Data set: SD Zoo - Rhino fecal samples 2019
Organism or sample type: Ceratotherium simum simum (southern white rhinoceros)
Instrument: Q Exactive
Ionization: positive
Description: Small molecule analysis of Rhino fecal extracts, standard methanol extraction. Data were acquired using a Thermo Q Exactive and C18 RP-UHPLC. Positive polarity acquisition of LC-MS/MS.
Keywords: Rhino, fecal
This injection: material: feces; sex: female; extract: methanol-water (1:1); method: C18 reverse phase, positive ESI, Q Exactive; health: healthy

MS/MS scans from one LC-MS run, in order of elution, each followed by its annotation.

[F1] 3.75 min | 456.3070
53.0263 30
60.0558 50
67.0544 40 C5H7+
77.0651 37
84.0806 41 C5H10N+
86.0602 106 C4H8NO+
87.0440 165 C4H7O2+
95.0855 41 C7H11+
104.0707 93 C4H10NO2+
105.8539 47
133.1015 46 C10H13+
146.0926 898 C5H12N3O2+
150.8848 39
438.2971 84 C23H40N3O5+
442.5308 43
456.3076 999 C23H42N3O6+ (precursor)
Call: Best formula C23H41N3O6 as [M+H]+; not identified further.

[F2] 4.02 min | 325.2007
55.0548 209 C4H7+
57.0339 175 C3H5O+
67.0545 240 C5H7+
79.0545 214 C6H7+
81.0700 214 C6H9+
83.0493 999 C5H7O+
91.0539 98 C7H7+
93.0698 238 C7H9+
95.0493 125 C6H7O+
95.0856 209 C7H11+
97.1011 118 C7H13+
105.0701 141 C8H9+
107.0857 184 C8H11+
109.0647 182 C7H9O+
109.1013 165 C8H13+
117.0702 105 C9H9+
119.0854 133 C9H11+
121.0649 178 C8H9O+
121.1011 174 C9H13+
125.0962 186 C8H13O+
133.1011 96 C10H13+
137.0959 118 C9H13O+
145.1015 131 C11H13+
147.0808 135 C10H11O+
147.1164 103 C11H15+
159.0806 130 C11H11O+
189.1274 168 C13H17O+
207.1381 156 C13H19O2+
217.1229 168
235.1337 214 C14H19O3+
261.1862 130
271.1671 115
281.1427 201
289.1801 287 C18H25O3+
307.1907 104 C18H27O4+
325.2012 613 C18H29O5+ (precursor)
Call: Ion formula probably C18H29O5+. Confidence 0.74.

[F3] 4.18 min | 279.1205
55.0547 43 C4H7+
67.0547 64 C5H7+
79.0544 69 C6H7+
81.0700 100 C6H9+
91.0543 42 C7H7+
93.0699 52 C7H9+
94.0732 49
95.0856 100 C7H11+
105.0699 51 C8H9+
106.8524 39
107.0854 68 C8H11+
109.0650 61 C7H9O+
109.1013 75 C8H13+
121.1010 61 C9H13+
122.1044 40
123.0804 37 C8H11O+
123.1161 50 C9H15+
135.1172 46 C10H15+
137.0952 42 C9H13O+
141.9046 36
149.1320 61 C11H17+
159.1172 58 C12H15+
279.1207 999 C13H20NaO5+ (precursor)
Call: Composition C13H20NaO5+; not identified further. Another ion of the same compound would help confirm this. Confidence 0.91.

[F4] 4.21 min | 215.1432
79.0547 53 C6H7+
84.9597 73
91.0541 57 C7H7+
93.0700 44 C7H9+
95.0851 71 C7H11+
97.0646 91 C6H9O+
109.1013 64 C8H13+
117.0696 80 C9H9+
119.0859 95 C9H11+
125.9613 47
131.0855 170 C10H11+
133.0650 113 C9H9O+
137.0959 58 C9H13O+
145.1012 121 C11H13+
147.0804 72 C10H11O+
155.0855 63 C12H11+
157.0258 197
159.0801 54 C11H11O+
159.1173 58 C12H15+
169.1011 112 C13H13+
171.1167 143 C13H15+
173.1324 76 C13H17+
176.9387 102
187.1482 88 C14H19+
190.0210 71
197.1322 256 C15H17+
215.1433 999 C15H19O+ (precursor)
Call: Composition C15H19O+; not identified further. Confidence 1.00.
Ranked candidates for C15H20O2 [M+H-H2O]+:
  C=C1C(=O)OC2CC3(C)CCCC(=C)C3CC12: 0.10
  something else: 0.90

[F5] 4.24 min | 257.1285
92.0494 28
95.0858 30
107.0856 29
119.0852 25
120.0442 32 C7H6NO+
131.0851 34 C10H11+
140.0686 86
145.1008 64 C11H13+
157.1016 48 C12H13+
159.1173 45 C12H15+
160.0764 26
184.0767 27
184.1123 57 C13H14N+
185.1328 56 C14H17+
187.0862 31 C11H11N2O+
197.0830 67
200.0946 83 C12H12N2O+•
201.1005 32
201.1389 126 C13H17N2+
211.1201 25
212.1080 175 C14H14NO+
213.0654 49 C12H9N2O2+
213.1034 30
214.1101 74
227.0819 49 C13H11N2O2+
228.0895 265 C13H12N2O2+•
229.0984 354
229.1338 773 C14H17N2O+
230.1381 51
239.1177 46 C15H15N2O+
239.1794 43
240.1020 40 C15H14NO2+
241.0970 41 C14H13N2O2+
242.1050 369 C14H14N2O2+•
243.1091 34
257.1288 999 C15H17N2O2+ (precursor)
Call: Composition C15H17N2O2+; not identified further. Confidence 1.00.

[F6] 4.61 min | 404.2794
62.9821 68
72.0812 52 C4H10N+
79.0548 36 C6H7+
82.8705 48
107.9343 36
186.1491 41 C10H20NO2+
272.2009 77 C18H26NO+
368.2572 42
386.2692 302 C24H36NO3+
404.2807 999 C24H38NO4+ (precursor)
Call: Ion C24H38NO4+, likely [M+H]+ of C24H37NO4; structure open. Confidence 0.85.

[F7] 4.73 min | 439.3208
81.0700 270 C6H9+
93.0698 215 C7H9+
95.0857 566 C7H11+
105.0700 309 C8H9+
107.0857 354 C8H11+
109.1014 344 C8H13+
119.0857 858 C9H11+
121.1011 523 C9H13+
131.0857 331 C10H11+
133.1013 302 C10H13+
135.1169 280 C10H15+
144.1021 901
145.1012 759 C11H13+
147.1169 341 C11H15+
149.1328 396 C11H17+
157.1016 153 C12H13+
159.1170 456 C12H15+
161.1329 379 C12H17+
163.1486 330 C12H19+
171.1166 118 C13H15+
173.1328 999 C13H17+
175.1484 520 C13H19+
177.1639 941 C13H21+
185.1326 235 C14H17+
187.1482 735 C14H19+
188.1521 107
189.1638 972 C14H21+
190.1676 125
199.1480 309 C15H19+
201.1638 460 C15H21+
203.1790 355 C15H23+
211.1465 105
215.1804 109 C16H23+
231.1383 237 C15H19O2+
245.1538 122 C16H21O2+
439.3214 612 C29H43O3+ (precursor)
Call: Composition C29H43O3+; not identified further. Confidence 1.00.

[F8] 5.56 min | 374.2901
53.9960 50
68.9079 55
72.0448 388 C3H6NO+
74.0602 126 C3H8NO+
76.0396 132 C2H6NO2+
81.0701 70 C6H9+
88.0396 156 C3H6NO2+
95.0855 73 C7H11+
118.0500 999 C4H8NO3+
172.2231 73
235.2524 76
261.3159 72
338.2702 86 C20H36NO3+
356.2828 140
371.1296 66
374.2902 295 C20H40NO5+ (precursor)
Call: Ion C20H40NO5+, likely [M+H]+ of C20H39NO5; structure open. Confidence 0.86.

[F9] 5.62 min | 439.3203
81.0701 172 C6H9+
83.0859 88 C6H11+
93.0699 156 C7H9+
95.0857 539 C7H11+
105.0700 161 C8H9+
107.0854 274 C8H11+
109.1012 420 C8H13+
119.0854 231 C9H11+
121.1012 999 C9H13+
123.0417 102
133.1012 488 C10H13+
135.0802 92 C9H11O+
135.1170 392 C10H15+
145.1010 156 C11H13+
147.1169 247 C11H15+
149.1327 351 C11H17+
159.1170 127 C12H15+
161.1322 153 C12H17+
163.1483 147 C12H19+
173.1322 209 C13H17+
175.1481 181 C13H19+
177.1639 752 C13H21+
185.1324 86 C14H17+
187.1485 255 C14H19+
189.1642 367 C14H21+
199.1491 89 C15H19+
201.1638 193 C15H21+
203.1430 119 C14H19O+
203.1785 141
215.1801 108 C16H23+
217.1600 112
219.1746 190 C15H23O+
313.2547 125
357.2415 84
395.3314 191 C28H43O+
439.3199 369 C29H43O3+ (precursor)
Call: Composition C29H43O3+; not identified further. Confidence 1.00.

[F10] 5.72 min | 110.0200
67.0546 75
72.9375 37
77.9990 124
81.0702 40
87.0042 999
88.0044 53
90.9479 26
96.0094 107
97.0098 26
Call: Unassigned.

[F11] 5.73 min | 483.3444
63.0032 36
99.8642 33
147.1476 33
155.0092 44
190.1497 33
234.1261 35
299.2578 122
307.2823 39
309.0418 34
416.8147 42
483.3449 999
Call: Not annotated.

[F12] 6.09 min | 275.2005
55.0547 74 C4H7+
57.0341 64 C3H5O+
67.0546 82 C5H7+
69.0702 85 C5H9+
70.0657 43
79.0546 65 C6H7+
81.0700 158 C6H9+
83.0858 106 C6H11+
91.0543 164 C7H7+
93.0701 122 C7H9+
95.0856 117 C7H11+
105.0700 319 C8H9+
107.0857 153 C8H11+
107.9331 40
109.1009 82 C8H13+
117.0703 43 C9H9+
119.0853 265 C9H11+
121.1014 98 C9H13+
131.0855 119 C10H11+
133.1016 303 C10H13+
135.1168 80 C10H15+
145.1015 96 C11H13+
147.1170 310 C11H15+
157.1021 51 C12H13+
159.1167 101 C12H15+
161.1323 92 C12H17+
163.1124 48 C11H15O+
173.1321 95 C13H17+
199.1100 43
211.1474 49
257.1899 102 C18H25O+
275.2007 999 C18H27O2+ (precursor)
Call: [M+H-H2O]+ of FA 18:4;O, C18H28O3; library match, given at the level the spectrum supports.

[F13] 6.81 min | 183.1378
55.0183 15
55.0548 115 C4H7+
57.0340 22
57.0704 148 C4H9+
67.0546 72 C5H7+
68.9975 113 C3HO2+
69.0703 96 C5H9+
71.0131 625 C3H3O2+
71.0494 36 C4H7O+
71.0859 25
79.0544 46 C6H7+
81.0335 45 C5H5O+
81.0701 155 C6H9+
83.0494 19
83.0855 24
93.0700 29 C7H9+
95.0490 40 C6H7O+
95.0856 152 C7H11+
97.0648 31 C6H9O+
97.1013 59 C7H13+
99.0440 141 C5H7O2+
109.0646 21
111.0804 18
113.0597 261 C6H9O2+
113.9638 31
118.9675 66
121.1013 27 C9H13+
123.0804 46 C8H11O+
125.0598 17
127.0755 91 C7H11O2+
132.9588 16
141.0910 19
183.1381 999 C11H19O2+ (precursor)
Call: Ion C11H19O2+, likely [M+H]+ of C11H18O2; structure open. Confidence 0.96.
Ranked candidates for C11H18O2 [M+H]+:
  2-hexyl-2,3-dihydropyran-4-one, CCCCCCC1CC(=O)C=CO1: 0.18
  4-hexyl-3-hydroxycyclopent-2-en-1-one, CCCCCCC1CC(=O)C=C1O: 0.04
  3-methyl-2-pentyl-2,3-dihydropyran-4-one, CCCCCC1OC=CC(=O)C1C: 0.04
  2-methyl-2-pentyl-3H-pyran-4-one, CCCCCC1(C)CC(=O)C=CO1: 0.04
  something else: 0.70

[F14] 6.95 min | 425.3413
69.0702 102 C5H9+
81.0702 275 C6H9+
83.0857 97 C6H11+
93.0699 222 C7H9+
95.0856 649 C7H11+
105.0699 199 C8H9+
107.0856 330 C8H11+
109.1013 516 C8H13+
119.0856 306 C9H11+
121.1012 670 C9H13+
123.1168 231 C9H15+
133.1013 391 C10H13+
135.1169 477 C10H15+
145.1011 119 C11H13+
147.1170 304 C11H15+
149.1327 686 C11H17+
157.1013 95 C12H13+
159.1174 180 C12H15+
161.1326 999 C12H17+
162.1360 99
163.1480 170 C12H19+
171.1168 137 C13H15+
173.1323 193 C13H17+
175.1483 347 C13H19+
177.1639 324 C13H21+
185.1326 197 C14H17+
187.1480 208 C14H19+
189.1639 240 C14H21+
191.1795 172 C14H23+
193.1226 115 C12H17O2+
201.1638 108 C15H21+
203.1436 101 C14H19O+
203.1792 368 C15H23+
221.1542 273 C14H21O2+
231.2114 103 C17H27+
425.3432 471 C29H45O2+ (precursor)
Call: Composition C29H45O2+; not identified further. Confidence 1.00.

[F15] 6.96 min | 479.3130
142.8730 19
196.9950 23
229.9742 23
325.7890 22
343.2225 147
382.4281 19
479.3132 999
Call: No confident match or formula.

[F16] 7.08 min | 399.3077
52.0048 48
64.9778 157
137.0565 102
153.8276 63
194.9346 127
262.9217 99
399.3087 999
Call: Not annotated.

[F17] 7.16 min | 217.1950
67.0547 60 C5H7+
79.0543 53 C6H7+
80.9483 39
81.0700 128 C6H9+
91.0535 39 C7H7+
93.0698 105 C7H9+
95.0854 227 C7H11+
105.0699 106 C8H9+
107.0856 312 C8H11+
109.1013 314 C8H13+
119.0855 117 C9H11+
121.1014 266 C9H13+
123.1165 115 C9H15+
133.1012 128 C10H13+
135.1168 169 C10H15+
147.1171 191 C11H15+
161.1322 358 C12H17+
175.1472 67
189.1640 52 C14H21+
199.1489 50
208.9266 35
217.1953 999 C16H25+ (precursor)
Call: Composition C16H25+; not identified further. Confidence 1.00.

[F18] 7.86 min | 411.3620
69.0702 130 C5H9+
81.0701 378 C6H9+
93.0700 174 C7H9+
95.0856 999 C7H11+
97.1012 130
105.0699 114 C8H9+
107.0855 384 C8H11+
109.1012 911 C8H13+
119.0856 302 C9H11+
121.1012 488 C9H13+
123.1169 316 C9H15+
133.1013 378 C10H13+
135.1169 396 C10H15+
147.1169 324 C11H15+
149.1326 361 C11H17+
159.1170 160 C12H15+
161.1326 329 C12H17+
163.1481 378 C12H19+
173.1326 155 C13H17+
175.1483 380 C13H19+
177.1638 388 C13H21+
187.1480 213 C14H19+
189.1637 334 C14H21+
191.1793 195 C14H23+
193.1587 162 C13H21O+
201.1637 284 C15H21+
203.1796 579 C15H23+
205.1954 148 C15H25+
215.1797 180 C16H23+
217.1953 227 C16H25+
229.1951 214
243.2108 114
245.2264 108 C18H29+
257.2265 139
393.3517 308
411.3626 747 C29H47O+ (precursor)
Call: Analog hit: Beta-Boswellic acid | CC1CCC2(C)CCC3(C)C(=CCC4C5(C)CCC(O)C(C)(C(=O)O)C5CCC43C)C2C1C | [M+H-H2O]+ | delta -27.9949 | -CO. 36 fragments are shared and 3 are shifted. Ion formula C29H47O+. The scaffold is a hypothesis.

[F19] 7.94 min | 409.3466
69.0703 54 C5H9+
81.0700 166 C6H9+
93.0699 93 C7H9+
95.0856 321 C7H11+
97.0650 66 C6H9O+
105.0699 95 C8H9+
107.0856 179 C8H11+
109.1013 229 C8H13+
119.0856 166 C9H11+
121.1013 193 C9H13+
123.1169 113 C9H15+
133.1013 184 C10H13+
135.1169 164 C10H15+
145.1015 87 C11H13+
147.1167 138 C11H15+
149.1326 156 C11H17+
159.1169 132 C12H15+
161.1324 164 C12H17+
163.1483 198 C12H19+
173.1325 110 C13H17+
175.1486 163 C13H19+
177.1641 350 C13H21+
187.1487 191 C14H19+
189.1640 165 C14H21+
191.1803 55 C14H23+
193.1574 51
199.1480 49 C15H19+
201.1638 495 C15H21+
203.1799 264 C15H23+
215.1798 284 C16H23+
227.1796 49 C17H23+
229.1953 90 C17H25+
243.2111 53 C18H27+
269.2263 84 C20H29+
391.3362 104 C29H43+
409.3470 999 C29H45O+ (precursor)
Call: Composition C29H45O+; not identified further. Confidence 1.00.

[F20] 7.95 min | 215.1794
57.0706 43 C4H9+
79.0545 39 C6H7+
81.0699 57 C6H9+
93.0699 47 C7H9+
95.0858 57 C7H11+
105.0698 87 C8H9+
107.0857 171 C8H11+
109.1012 82 C8H13+
119.0856 106 C9H11+
121.1013 81 C9H13+
131.0856 348 C10H11+
133.1011 88 C10H13+
145.1013 315 C11H13+
159.1170 334 C12H15+
173.1326 277 C13H17+
215.1797 999 C16H23+ (precursor)
Call: Composition C16H23+; not identified further. Confidence 1.00.

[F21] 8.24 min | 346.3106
57.0704 49 C4H9+
69.0703 49 C5H9+
86.9101 41
103.9979 43
105.0700 999 C8H9+
122.0965 656 C8H12N+
193.9174 41
201.7764 43
250.1475 45
273.9397 41
346.3107 514 C23H40NO+ (precursor)
Call: Ion C23H40NO+, likely [M+H]+ of C23H39NO; structure open. Confidence 0.98.
Ranked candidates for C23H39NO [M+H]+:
  N-(2-phenylethyl)pentadecanamide, CCCCCCCCCCCCCCC(=O)NCCc1ccccc1: 0.05
  something else: 0.95
